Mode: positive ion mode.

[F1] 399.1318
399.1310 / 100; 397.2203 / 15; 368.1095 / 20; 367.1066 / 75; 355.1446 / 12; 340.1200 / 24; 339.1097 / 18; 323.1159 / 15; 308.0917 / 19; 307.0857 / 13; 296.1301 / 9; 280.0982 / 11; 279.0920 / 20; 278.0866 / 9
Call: C24H19N2O4+; most likely C24H18N2O4 as [M+H]+. No structure assigned. Confidence 0.94. Eluted at 4.6 min.
Peaks:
  279.0920: C20H11N2+ loss of C4H8O4
  280.0982: C17H14NO3+ loss of C7H5NO
  307.0857: C21H11N2O+ loss of C3H8O3
  308.0917: C18H14NO4+ loss of C6H5N
  323.1159: C22H15N2O+ loss of C2H4O3
  339.1097: C22H15N2O2+ loss of C2H4O2
  355.1446: C23H19N2O2+ loss of CO2
  367.1066: C23H15N2O3+ loss of CH4O
  399.1310: C24H19N2O4+ (precursor)

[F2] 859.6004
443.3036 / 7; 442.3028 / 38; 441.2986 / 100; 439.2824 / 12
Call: Ion formula C52H84NaO8+; adduct and structure open. Class: Benzene and substituted derivatives. Confidence 0.99. Eluted at 10.8 min.

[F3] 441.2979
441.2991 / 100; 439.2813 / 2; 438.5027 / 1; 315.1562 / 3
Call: Ion formula C26H42NaO4+; adduct and structure open. Class: Benzene and substituted derivatives. Confidence 0.92. Eluted at 11.1 min.
Ranked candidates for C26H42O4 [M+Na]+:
  Diisononyl phthalate, CC(C)CCCCCCOC(=O)c1ccccc1C(=O)OCCCCCCC(C)C, p=0.36
  bis(2,5-dimethylheptyl) benzene-1,2-dicarboxylate, CCC(C)CCC(C)COC(=O)c1ccccc1C(=O)OCC(C)CCC(C)CC, p=0.06
  bis(2-methyloctyl) benzene-1,2-dicarboxylate, CCCCCCC(C)COC(=O)c1ccccc1C(=O)OCC(C)CCCCCC, p=0.05
  CCCCC(CC)CCOC(=O)c1ccccc1C(=O)OCC(C)CCC(C)CC, p=0.04
  bis(2-ethylheptyl) benzene-1,2-dicarboxylate, CCCCCC(CC)COC(=O)c1ccccc1C(=O)OCC(CC)CCCCC, p=0.04
  not listed, p=0.45
Peaks:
  315.1562: C17H24NaO4+ loss of C9H18
  441.2991: C26H42NaO4+ (precursor)

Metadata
Organism: Cyanobacteria
MS platform: maXis
Preparation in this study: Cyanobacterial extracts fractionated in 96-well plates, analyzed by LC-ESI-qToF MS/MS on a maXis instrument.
Sample: method: LC-ESI-qToF MS/MS, maXis
Study: Cyanobacteria
